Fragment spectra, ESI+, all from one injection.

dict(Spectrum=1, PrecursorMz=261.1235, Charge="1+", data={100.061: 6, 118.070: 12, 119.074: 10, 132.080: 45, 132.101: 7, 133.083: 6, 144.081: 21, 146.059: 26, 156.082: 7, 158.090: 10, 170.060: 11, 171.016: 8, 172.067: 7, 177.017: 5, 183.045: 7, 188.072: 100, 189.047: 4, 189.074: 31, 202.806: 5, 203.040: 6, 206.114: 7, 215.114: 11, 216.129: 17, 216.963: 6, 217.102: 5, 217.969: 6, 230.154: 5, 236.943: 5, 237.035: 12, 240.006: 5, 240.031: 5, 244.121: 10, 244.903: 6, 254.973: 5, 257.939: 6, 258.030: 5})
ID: Likely formula C14H16N2O3 ([M+H]+, ion C14H17N2O3+). Likely class: Indoles and derivatives. (p = 0.95). Retention 76 s.
Fragment ions: 132.080 C9H10N+ | 144.081 C10H10N+ | 146.059 C9H8NO+ | 156.082 C11H10N+ | 170.060 C11H8NO+ (loss of C3H9NO2) | 183.045 C12H7O2+ (loss of C2H10N2O) | 188.072 C11H10NO2+ (loss of C3H7NO)
Candidates for C14H16N2O3 [M+H]+, with the chance of each: 3-(1H-indol-3-yl)-2-(2-oxopropylamino)propanoic acid, CC(=O)CNC(Cc1c[nH]c2ccccc12)C(=O)O (0.38) | none of these (0.62)

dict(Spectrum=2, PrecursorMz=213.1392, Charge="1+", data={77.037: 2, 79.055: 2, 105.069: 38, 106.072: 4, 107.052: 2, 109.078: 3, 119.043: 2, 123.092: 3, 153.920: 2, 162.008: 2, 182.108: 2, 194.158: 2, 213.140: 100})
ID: Composition C14H17N2+; not identified further. (p = 0.91). Retention 129 s.
Fragment ions: 79.055 C6H7+ | 105.069 C8H9+ | 123.092 C7H11N2+ (loss of C7H6) | 213.140 precursor
Candidates for C14H17N2 [M]+, with the chance of each: 4-methyl-1-[(2-methylphenyl)methyl]pyridin-1-ium-2-amine, Cc1cc[n+](Cc2ccccc2C)c(N)c1 (0.24) | 3-methyl-1-[(3-methylphenyl)methyl]pyridin-1-ium-2-amine, Cc1cccc(C[n+]2cccc(C)c2N)c1 (0.20) | 5-methyl-1-[(3-methylphenyl)methyl]pyridin-1-ium-2-amine, Cc1cccc(C[n+]2cc(C)ccc2N)c1 (0.13) | none of these (0.43)

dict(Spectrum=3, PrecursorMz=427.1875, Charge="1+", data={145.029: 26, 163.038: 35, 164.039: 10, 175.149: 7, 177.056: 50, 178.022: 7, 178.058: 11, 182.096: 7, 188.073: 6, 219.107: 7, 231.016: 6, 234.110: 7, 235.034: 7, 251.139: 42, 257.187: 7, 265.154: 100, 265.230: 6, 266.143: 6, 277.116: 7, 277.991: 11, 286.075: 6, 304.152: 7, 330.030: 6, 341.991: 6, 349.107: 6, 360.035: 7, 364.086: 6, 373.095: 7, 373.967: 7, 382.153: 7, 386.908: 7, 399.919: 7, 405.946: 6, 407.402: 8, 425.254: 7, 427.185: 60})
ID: Likely formula C23H26N2O6 ([M+H]+, ion C23H27N2O6+). (p = 0.91). Retention 193 s.
Fragment ions: 145.029 C9H5O2+ | 163.038 C9H7O3+ | 175.149 C13H19+ | 177.056 C10H9O3+ | 182.096 C13H12N+ | 235.034 C10H7N2O5+ | 251.139 C13H19N2O3+ | 265.154 C14H21N2O3+ | 349.107 C21H17O5+ (loss of C2H10N2O) | 427.185 precursor
Candidates for C23H26N2O6 [M+H]+, with the chance of each: COc1cc(C=CC(=O)NCCCCNC(=O)C=Cc2ccc(O)c(O)c2)ccc1O (in silico) (0.08) | COc1cc(C=CC(=O)NCCCCNC(=O)C=Cc2ccc(O)cc2O)ccc1O (in silico) (0.04) | COc1ccc(C=CC(=O)NCCCNC(=O)C=Cc2ccc(OC)c(O)c2)cc1O (0.04) | none of these (0.84)

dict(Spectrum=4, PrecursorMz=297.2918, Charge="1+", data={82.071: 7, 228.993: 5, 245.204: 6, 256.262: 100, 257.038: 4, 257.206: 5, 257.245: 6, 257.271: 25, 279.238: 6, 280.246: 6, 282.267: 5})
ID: Composition C18H37N2O+; not identified further. (p = 0.98). Retention 468 s.
Fragment ions: 256.262 C16H34NO+ (loss of C2H3N)

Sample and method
Organism or sample type: Homo sapiens
Acquired on: impact
Preparation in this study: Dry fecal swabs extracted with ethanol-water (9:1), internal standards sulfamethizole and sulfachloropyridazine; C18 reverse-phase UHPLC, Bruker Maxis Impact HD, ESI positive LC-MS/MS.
Run details: method: C18 reverse phase, ESI positive, Maxis Impact HD; material: feces; time: day 6; extract: ethanol-water (9:1); clinical group: healthy
Project: Malawi Legume Study
Keywords: Stool, metabolomics
